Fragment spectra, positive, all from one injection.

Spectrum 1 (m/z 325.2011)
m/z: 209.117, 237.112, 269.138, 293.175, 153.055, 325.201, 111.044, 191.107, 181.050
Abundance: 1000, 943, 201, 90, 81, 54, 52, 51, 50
ion: C12H17O3+ (loss of C6H12O2), C13H17O4+ (loss of C5H12O), C14H21O5+ (loss of C4H8), C17H25O4+ (loss of CH4O), C8H9O3+ (loss of C10H20O2), precursor, C6H7O2+, C12H15O2+ (loss of C6H14O3), C9H9O4+ (loss of C9H20O)
Annotation: Best ion formula, uncertain: C18H29O5+. RT 10.0 min.

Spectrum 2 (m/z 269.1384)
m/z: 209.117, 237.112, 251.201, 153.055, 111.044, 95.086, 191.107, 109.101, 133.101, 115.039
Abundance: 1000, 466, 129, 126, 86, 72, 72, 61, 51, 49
ion: C12H17O3+ (loss of C2H4O2), C13H17O4+ (loss of CH4O), -, C8H9O3+ (loss of C6H12O2), C6H7O2+ (loss of C8H14O3), C7H11+ (loss of C7H10O5), C12H15O2+ (loss of C2H6O3), C8H13+ (loss of C6H8O5), -, C5H7O3+ (loss of C9H14O2)
Annotation: Composition C14H21O5+; not identified further. Co-elutes with scan 1, which gives this ion as a fragment: possibly formed in the source. RT 10.0 min.

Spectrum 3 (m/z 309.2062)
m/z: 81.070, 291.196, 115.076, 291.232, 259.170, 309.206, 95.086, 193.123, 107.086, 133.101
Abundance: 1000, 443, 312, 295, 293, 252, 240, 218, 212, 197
ion: C6H9+, C18H27O3+ (loss of H2O), C6H11O2+ (loss of C12H18O2), -, C17H23O2+ (loss of CH6O2), precursor, C7H11+, C12H17O2+ (loss of C6H12O2), C8H11+, -
Annotation: Composition C18H29O4+; not identified further. RT 10.1 min.

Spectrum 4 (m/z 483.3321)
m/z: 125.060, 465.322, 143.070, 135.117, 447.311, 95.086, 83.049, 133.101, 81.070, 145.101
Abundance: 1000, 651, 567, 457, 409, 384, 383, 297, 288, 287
ion: C7H9O2+, C27H45O6+ (loss of H2O), C7H11O3+, C10H15+, C27H43O5+ (loss of 2 H2O), C7H11+, C5H7O+, -, C6H9+, -
Annotation: Composition C27H47O7+; not identified further. RT 10.1 min.

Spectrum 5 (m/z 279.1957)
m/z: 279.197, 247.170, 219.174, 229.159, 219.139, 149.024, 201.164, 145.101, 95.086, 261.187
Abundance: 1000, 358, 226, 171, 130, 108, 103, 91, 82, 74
ion: precursor, C16H23O2+ (loss of CH4O), C15H23O+ (loss of C2H4O2), C16H21O+ (loss of CH6O2), C14H19O2+ (loss of C3H8O), -, C15H21+ (loss of C2H6O3), -, C7H11+ (loss of C10H16O3), -
Annotation: Composition C17H27O3+; not identified further. RT 10.1 min.

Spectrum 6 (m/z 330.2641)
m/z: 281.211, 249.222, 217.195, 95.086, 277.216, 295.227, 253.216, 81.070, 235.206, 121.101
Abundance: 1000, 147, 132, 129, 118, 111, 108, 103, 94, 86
ion: C17H29O3+ (loss of CH7NO), C17H29O+ (loss of CH7NO3), C16H25+ (loss of C2H11NO4), C7H11+, C18H29O2+ (loss of 2 H2O + NH3), C18H31O3+ (loss of H2O + NH3), C16H29O2+ (loss of C2H7NO2), C6H9+, C16H27O+ (loss of C2H9NO3), -
Annotation: Ion C18H36NO4+, likely [M+NH4]+ of C18H32O4; structure open. RT 10.1 min.

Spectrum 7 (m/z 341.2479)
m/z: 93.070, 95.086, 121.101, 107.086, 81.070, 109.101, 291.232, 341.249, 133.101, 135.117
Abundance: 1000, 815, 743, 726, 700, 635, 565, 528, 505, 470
ion: C7H9+, C7H11+, -, C8H11+, C6H9+, C8H13+, C19H31O2+ (loss of C4H2), precursor, -, C10H15+
Annotation: Composition C23H33O2+; not identified further. RT 10.1 min.

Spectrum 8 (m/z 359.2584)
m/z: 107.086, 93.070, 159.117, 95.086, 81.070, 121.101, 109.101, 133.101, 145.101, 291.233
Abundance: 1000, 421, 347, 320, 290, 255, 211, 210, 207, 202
ion: C8H11+, C7H9+, C12H15+, C7H11+, C6H9+, -, C8H13+, -, -, -
Annotation: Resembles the [M+H]+ spectrum of terpestacin (CC1=CCC2(C)C(=O)C(=O)C(=C(C)CO)C2CCC(C)C(O)CCC(C)=CCC1, m/z 403.2843); the precursor differs by -C2H4O. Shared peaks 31, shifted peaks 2. Formula C23H34O3, [M+H]+. Treat the relationship as a lead only. RT 10.1 min.

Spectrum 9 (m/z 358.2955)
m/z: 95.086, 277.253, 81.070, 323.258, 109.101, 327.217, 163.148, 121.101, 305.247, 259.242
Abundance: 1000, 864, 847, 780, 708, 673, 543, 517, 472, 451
ion: C7H11+, C19H33O+ (loss of CH7NO3), C6H9+, C20H35O3+ (loss of H2O + NH3), C8H13+, -, C12H19+ (loss of C8H21NO4), -, C20H33O2+ (loss of 2 H2O + NH3), C19H31+ (loss of CH9NO4)
Annotation: Ion C20H40NO4+, likely [M+NH4]+ of C20H36O4; structure open. RT 10.1 min.

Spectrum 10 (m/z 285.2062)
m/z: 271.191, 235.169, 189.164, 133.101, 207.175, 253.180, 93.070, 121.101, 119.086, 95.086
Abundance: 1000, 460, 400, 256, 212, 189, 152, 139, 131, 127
ion: C15H27O4+ (loss of CH2), C15H23O2+ (loss of CH6O2), C14H21+ (loss of C2H8O4), -, C14H23O+ (loss of C2H6O3), C15H25O3+ (loss of CH4O), C7H9+ (loss of C9H20O4), -, C9H11+ (loss of C7H18O4), C7H11+ (loss of C9H18O4)
Annotation: Ion C16H29O4+, likely [M+H]+ of C16H28O4; structure open. RT 10.2 min.

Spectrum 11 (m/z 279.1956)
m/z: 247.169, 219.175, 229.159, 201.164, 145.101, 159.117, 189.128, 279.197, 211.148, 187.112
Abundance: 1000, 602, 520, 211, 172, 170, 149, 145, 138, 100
ion: C16H23O2+ (loss of CH4O), C15H23O+ (loss of C2H4O2), C16H21O+ (loss of CH6O2), C15H21+ (loss of C2H6O3), -, C12H15+ (loss of C5H12O3), C13H17O+ (loss of C4H10O2), precursor, C16H19+ (loss of CH8O3), -
Annotation: Composition C17H27O3+; not identified further. RT 10.2 min.

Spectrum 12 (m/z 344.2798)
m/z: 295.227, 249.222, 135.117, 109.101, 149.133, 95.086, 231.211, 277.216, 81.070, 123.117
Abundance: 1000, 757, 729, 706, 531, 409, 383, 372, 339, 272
ion: C18H31O3+ (loss of CH7NO), C17H29O+ (loss of C2H9NO3), C10H15+, C8H13+, C11H17+ (loss of C8H21NO4), C7H11+, C17H27+ (loss of C2H11NO4), C18H29O2+ (loss of CH9NO2), C6H9+, C9H15+
Annotation: Composition C19H38NO4+; not identified further. RT 10.2 min.

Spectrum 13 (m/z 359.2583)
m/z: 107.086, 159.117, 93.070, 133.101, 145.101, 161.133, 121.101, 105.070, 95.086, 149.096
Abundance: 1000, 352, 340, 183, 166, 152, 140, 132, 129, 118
ion: C8H11+, C12H15+, C7H9+, -, -, C12H17+ (loss of C11H18O3), -, C8H9+, C7H11+, -
Annotation: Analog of Bufalin (CC12CCC(O)CC1CCC1C2CCC2(C)C(c3ccc(=O)oc3)CCC12O); mass difference -27.9949, -CO. 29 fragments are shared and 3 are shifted. So [M+H]+ of C23H34O3. Treat the relationship as a lead only. RT 10.3 min.

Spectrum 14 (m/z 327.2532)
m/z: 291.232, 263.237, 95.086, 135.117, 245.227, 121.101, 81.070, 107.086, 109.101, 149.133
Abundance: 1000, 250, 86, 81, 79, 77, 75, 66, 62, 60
ion: C19H31O2+ (loss of 2 H2O), C18H31O+ (loss of CH2O2 + H2O), C7H11+, C10H15+ (loss of C9H20O4), C18H29+ (loss of CH6O4), -, C6H9+, C8H11+, C8H13+, C11H17+ (loss of C8H18O4)
Annotation: Composition C19H35O4+; not identified further. RT 10.3 min.

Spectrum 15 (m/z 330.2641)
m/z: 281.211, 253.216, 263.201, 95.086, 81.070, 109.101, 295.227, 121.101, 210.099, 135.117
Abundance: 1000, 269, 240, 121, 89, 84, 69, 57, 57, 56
ion: C17H29O3+ (loss of CH7NO), C16H29O2+ (loss of C2H7NO2), C17H27O2+ (loss of CH9NO2), C7H11+, C6H9+, C8H13+, C18H31O3+ (loss of H2O + NH3), -, -, C10H15+ (loss of C8H21NO4)
Annotation: Composition C18H36NO4+; not identified further. RT 10.3 min.

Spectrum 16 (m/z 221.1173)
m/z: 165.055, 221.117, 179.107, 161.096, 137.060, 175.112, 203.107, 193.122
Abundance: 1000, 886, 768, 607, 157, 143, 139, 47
ion: C9H9O3+ (loss of C4H8), precursor, C11H15O2+ (loss of C2H2O), C11H13O+ (loss of C2H4O2), C8H9O2+ (loss of C5H8O), C12H15O+ (loss of CH2O2), C13H15O2+ (loss of H2O), C12H17O2+ (loss of CO)
Annotation: Composition C13H17O3+; not identified further. RT 10.3 min.

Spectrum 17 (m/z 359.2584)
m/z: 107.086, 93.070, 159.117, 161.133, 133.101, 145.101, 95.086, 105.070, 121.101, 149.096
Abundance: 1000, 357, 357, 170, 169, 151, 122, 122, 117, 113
ion: C8H11+, C7H9+, C12H15+, C12H17+ (loss of C11H18O3), -, -, C7H11+, C8H9+, -, -
Annotation: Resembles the [M+H]+ spectrum of Bufalin (CC12CCC(O)CC1CCC1C2CCC2(C)C(c3ccc(=O)oc3)CCC12O, m/z 387.2530); the precursor differs by -CO. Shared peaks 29, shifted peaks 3. That gives C23H34O3 ([M+H]+). The link is tentative. RT 10.3 min.

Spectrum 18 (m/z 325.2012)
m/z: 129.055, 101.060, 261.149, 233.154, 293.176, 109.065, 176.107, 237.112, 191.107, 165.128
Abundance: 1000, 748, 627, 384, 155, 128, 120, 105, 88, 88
ion: C6H9O3+ (loss of C12H20O2), C5H9O2+, C16H21O3+ (loss of C2H8O2), C15H21O2+ (loss of C3H8O3), C17H25O4+ (loss of CH4O), C7H9O+, -, C13H17O4+ (loss of C5H12O), C12H15O2+ (loss of C6H14O3), C11H17O+ (loss of C7H12O4)
Annotation: Composition C18H29O5+; not identified further. RT 10.4 min.

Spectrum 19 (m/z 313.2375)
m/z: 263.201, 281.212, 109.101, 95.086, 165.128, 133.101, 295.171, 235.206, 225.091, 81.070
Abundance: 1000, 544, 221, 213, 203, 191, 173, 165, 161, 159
ion: C17H27O2+ (loss of CH6O2), C17H29O3+ (loss of CH4O), C8H13+, C7H11+, C11H17O+ (loss of C7H16O3), -, -, C16H27O+ (loss of C2H6O3), -, C6H9+
Annotation: Composition C18H33O4+; not identified further. RT 10.4 min.

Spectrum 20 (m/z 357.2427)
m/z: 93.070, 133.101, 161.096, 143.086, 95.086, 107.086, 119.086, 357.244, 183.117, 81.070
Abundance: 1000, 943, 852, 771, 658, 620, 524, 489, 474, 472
ion: C7H9+, -, C11H13O+ (loss of C12H20O2), C11H11+, C7H11+, C8H11+, C9H11+, precursor, C14H15+ (loss of C9H18O3), C6H9+
Annotation: Composition C23H33O3+; not identified further. RT 10.4 min.

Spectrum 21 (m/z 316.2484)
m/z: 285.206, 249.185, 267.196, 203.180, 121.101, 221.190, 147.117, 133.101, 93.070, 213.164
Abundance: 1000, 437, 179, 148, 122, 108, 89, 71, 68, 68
ion: C16H29O4+ (loss of CH5N), C16H25O2+ (loss of CH9NO2), C16H27O3+ (loss of CH7NO), C15H23+ (loss of C2H11NO4), -, C15H25O+ (loss of C2H9NO3), C11H15+ (loss of C6H19NO4), -, C7H9+, C16H21+ (loss of CH13NO4)
Annotation: Composition C17H34NO4+; not identified further. RT 10.4 min.

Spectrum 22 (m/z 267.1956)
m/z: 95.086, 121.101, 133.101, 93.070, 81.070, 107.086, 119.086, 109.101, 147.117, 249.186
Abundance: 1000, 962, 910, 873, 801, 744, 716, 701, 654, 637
ion: C7H11+ (loss of C9H16O3), -, -, C7H9+ (loss of C9H18O3), C6H9+ (loss of C10H18O3), C8H11+ (loss of C8H16O3), C9H11+ (loss of C7H16O3), C8H13+ (loss of C8H14O3), C11H15+ (loss of C5H12O3), C16H25O2+ (loss of H2O)
Annotation: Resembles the [M+H-H2O]+ spectrum of 5-hydroxyculmorin (CC1(C)C(O)CCC2(C)C3C(O)CC2(C)C(O)C31, m/z 237.1849); the precursor differs by +CH2O. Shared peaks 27, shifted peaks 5. That gives C16H27O3+. The scaffold is a hypothesis. Possibly an in-source product of scan 21. RT 10.4 min.

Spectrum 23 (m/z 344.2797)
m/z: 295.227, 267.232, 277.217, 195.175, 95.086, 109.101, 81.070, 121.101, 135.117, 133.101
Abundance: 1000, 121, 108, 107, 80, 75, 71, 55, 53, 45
ion: C18H31O3+ (loss of CH7NO), C17H31O2+ (loss of C2H7NO2), C18H29O2+ (loss of CH9NO2), C13H23O+ (loss of C6H15NO3), C7H11+, C8H13+, C6H9+, -, C10H15+, -
Annotation: Composition C19H38NO4+; not identified further. Likely class: Fatty Acyls. RT 10.4 min.

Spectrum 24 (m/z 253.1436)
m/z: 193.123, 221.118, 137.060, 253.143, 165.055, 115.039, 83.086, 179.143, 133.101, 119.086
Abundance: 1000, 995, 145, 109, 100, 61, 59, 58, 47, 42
ion: C12H17O2+ (loss of C2H4O2), C13H17O3+ (loss of CH4O), C8H9O2+ (loss of C6H12O2), precursor, C9H9O3+ (loss of C5H12O), C5H7O3+ (loss of C9H14O), C6H11+ (loss of C8H10O4), C12H19O+ (loss of C2H2O3), -, C9H11+ (loss of C5H10O4)
Annotation: Ion C14H21O4+, likely [M+H]+ of C14H20O4; structure open. RT 10.4 min.
Candidates for C14H20O4 [M+H]+, with the chance of each: COC(=O)CCC(=O)C1=C(C)C(=O)CCC1(C)C (in silico): 9% | COC(=O)C1(C)CC2C(=O)CC1(C)C(=O)C2(C)C: 7% | not listed: 84%

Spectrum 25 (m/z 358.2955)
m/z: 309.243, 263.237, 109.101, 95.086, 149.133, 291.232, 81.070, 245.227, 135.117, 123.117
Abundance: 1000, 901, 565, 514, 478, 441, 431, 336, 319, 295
ion: C19H33O3+ (loss of CH7NO), C18H31O+ (loss of C2H9NO3), C8H13+, C7H11+, C11H17+, C19H31O2+ (loss of CH9NO2), C6H9+, C18H29+ (loss of C2H11NO4), C10H15+, C9H15+
Annotation: Ion C20H40NO4+, likely [M+NH4]+ of C20H36O4; structure open. RT 10.4 min.

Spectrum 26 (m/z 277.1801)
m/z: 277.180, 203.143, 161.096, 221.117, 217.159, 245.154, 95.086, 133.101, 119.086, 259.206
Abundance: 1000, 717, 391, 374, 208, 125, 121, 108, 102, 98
ion: precursor, C14H19O+ (loss of C3H6O2), C11H13O+ (loss of C6H12O2), C13H17O3+ (loss of C4H8), C15H21O+ (loss of C2H4O2), -, C7H11+ (loss of C10H14O3), -, C9H11+ (loss of C8H14O3), -
Annotation: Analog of Terrecyclic Acid (C=C1C(=O)CC2C3CCC(C(=O)O)C12CC3(C)C); mass difference +28.0313, +C2H4. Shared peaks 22, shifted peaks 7. Ion C17H25O3+, neutral C17H24O3. The scaffold is a hypothesis. RT 10.5 min.

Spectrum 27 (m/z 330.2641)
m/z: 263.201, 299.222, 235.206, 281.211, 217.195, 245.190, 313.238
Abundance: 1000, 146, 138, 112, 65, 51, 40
ion: C17H27O2+ (loss of CH9NO2), C17H31O4+ (loss of CH5N), C16H27O+ (loss of C2H9NO3), C17H29O3+ (loss of CH7NO), C16H25+ (loss of C2H11NO4), C17H25O+ (loss of CH11NO3), C18H33O4+ (loss of NH3)
Annotation: Composition C18H36NO4+; not identified further. RT 10.5 min.

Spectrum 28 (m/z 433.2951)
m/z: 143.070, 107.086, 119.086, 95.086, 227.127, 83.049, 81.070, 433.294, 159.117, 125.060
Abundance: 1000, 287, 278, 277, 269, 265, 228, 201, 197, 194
ion: C7H11O3+, C8H11+, C9H11+, C7H11+, C12H19O4+, C5H7O+, C6H9+, precursor, C12H15+, C7H9O2+
Annotation: Composition C26H41O5+; not identified further. RT 10.5 min.

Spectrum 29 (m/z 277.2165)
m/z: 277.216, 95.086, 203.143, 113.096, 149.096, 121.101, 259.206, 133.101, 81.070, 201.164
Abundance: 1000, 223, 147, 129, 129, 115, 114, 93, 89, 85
ion: precursor, C7H11+ (loss of C11H18O2), C14H19O+ (loss of C4H10O), C7H13O+ (loss of C11H16O), C10H13O+ (loss of C8H16O), -, C18H27O+ (loss of H2O), -, C6H9+ (loss of C12H20O2), C15H21+ (loss of C3H8O2)
Annotation: Composition C18H29O2+; not identified further. May be an in-source fragment. RT 10.5 min.

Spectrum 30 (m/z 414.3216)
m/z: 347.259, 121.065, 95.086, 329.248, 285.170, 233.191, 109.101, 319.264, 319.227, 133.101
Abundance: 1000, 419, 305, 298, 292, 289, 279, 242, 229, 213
ion: C22H35O3+ (loss of CH9NO2), C8H9O+, C7H11+, C22H33O2+ (loss of CH11NO3), C15H25O5+ (loss of C8H19N), -, C8H13+, C21H35O2+ (loss of C2H9NO3), C20H31O3+ (loss of C3H13NO2), -
Annotation: Composition C23H44NO5+; not identified further. RT 10.5 min.

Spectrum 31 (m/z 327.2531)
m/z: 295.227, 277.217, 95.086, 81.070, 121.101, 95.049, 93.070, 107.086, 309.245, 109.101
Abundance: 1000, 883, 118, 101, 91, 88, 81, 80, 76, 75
ion: C18H31O3+ (loss of CH4O), C18H29O2+ (loss of CH6O2), C7H11+, C6H9+, -, C6H7O+, C7H9+, C8H11+, -, C8H13+
Annotation: Ion C19H35O4+, likely [M+H]+ of C19H34O4; structure open. Likely class: Fatty Acyls. RT 10.5 min.
Candidates for C19H34O4 [M+H]+, with the chance of each: methyl 9,12-dioxooctadecanoate, CCCCCCC(=O)CCC(=O)CCCCCCCC(=O)OC: 22% | methyl 8,11-dioxooctadecanoate, CCCCCCCC(=O)CCC(=O)CCCCCCC(=O)OC: 3% | not listed: 75%

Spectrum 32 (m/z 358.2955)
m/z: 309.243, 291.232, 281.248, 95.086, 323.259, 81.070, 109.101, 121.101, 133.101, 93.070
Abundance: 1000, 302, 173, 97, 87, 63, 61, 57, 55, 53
ion: C19H33O3+ (loss of CH7NO), C19H31O2+ (loss of CH9NO2), C18H33O2+ (loss of C2H7NO2), C7H11+, C20H35O3+ (loss of H2O + NH3), C6H9+, C8H13+, -, -, C7H9+
Annotation: Composition C20H40NO4+; not identified further. RT 10.6 min.

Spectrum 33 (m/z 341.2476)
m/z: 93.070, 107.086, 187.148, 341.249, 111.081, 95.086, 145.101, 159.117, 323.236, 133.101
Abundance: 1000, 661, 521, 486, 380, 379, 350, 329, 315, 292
ion: C7H9+, C8H11+, C14H19+ (loss of C9H14O2), precursor, C7H11O+, C7H11+, -, C12H15+ (loss of C11H18O2), -, -
Annotation: Composition C23H33O2+; not identified further. RT 10.7 min.

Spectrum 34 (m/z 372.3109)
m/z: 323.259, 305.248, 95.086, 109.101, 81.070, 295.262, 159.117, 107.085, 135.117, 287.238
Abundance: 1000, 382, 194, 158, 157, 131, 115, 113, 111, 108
ion: C20H35O3+ (loss of CH7NO), C20H33O2+ (loss of CH9NO2), C7H11+, C8H13+, C6H9+, -, C12H15+, C8H11+, C10H15+, C20H31O+ (loss of CH11NO3)
Annotation: Ion C21H42NO4+, likely [M+NH4]+ of C21H38O4; structure open. RT 10.8 min.

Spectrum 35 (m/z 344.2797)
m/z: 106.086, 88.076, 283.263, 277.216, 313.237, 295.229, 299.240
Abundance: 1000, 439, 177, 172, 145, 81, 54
ion: -, -, C18H35O2+ (loss of CH3NO2), C18H29O2+ (loss of CH9NO2), C18H33O4+ (loss of CH5N), -, -
Annotation: Composition C19H38NO4+; not identified further. RT 10.8 min.

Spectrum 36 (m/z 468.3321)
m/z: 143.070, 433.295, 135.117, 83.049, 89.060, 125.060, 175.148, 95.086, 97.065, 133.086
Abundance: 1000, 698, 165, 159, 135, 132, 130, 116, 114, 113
ion: C7H11O3+, C26H41O5+ (loss of H2O + NH3), C10H15+, C5H7O+, -, C7H9O2+, C13H19+, C7H11+, C6H9O+, -
Annotation: Ion C26H46NO6+, likely [M+NH4]+ of C26H42O6; structure open. RT 10.8 min.

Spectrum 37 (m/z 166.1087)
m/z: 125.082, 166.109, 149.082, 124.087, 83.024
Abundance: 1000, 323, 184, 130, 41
ion: C5H9N4+ (loss of C2H3N), precursor, C7H9N4+ (loss of NH3), C6H10N3+ (loss of CH2N2), -
Annotation: Composition C7H12N5+; not identified further. RT 11.3 min.

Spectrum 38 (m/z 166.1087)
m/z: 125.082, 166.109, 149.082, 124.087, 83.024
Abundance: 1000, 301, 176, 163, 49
ion: C5H9N4+ (loss of C2H3N), precursor, C7H9N4+ (loss of NH3), C6H10N3+ (loss of CH2N2), -
Annotation: Composition C7H12N5+; not identified further. RT 11.5 min.

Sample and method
Source given for the study: Ocean Environmental Samples
Mass spectrometer: Q Exactive
Method: Q Exactive LC-MS
Study: 220420 PlumesBlooms EnvMetabOrbi
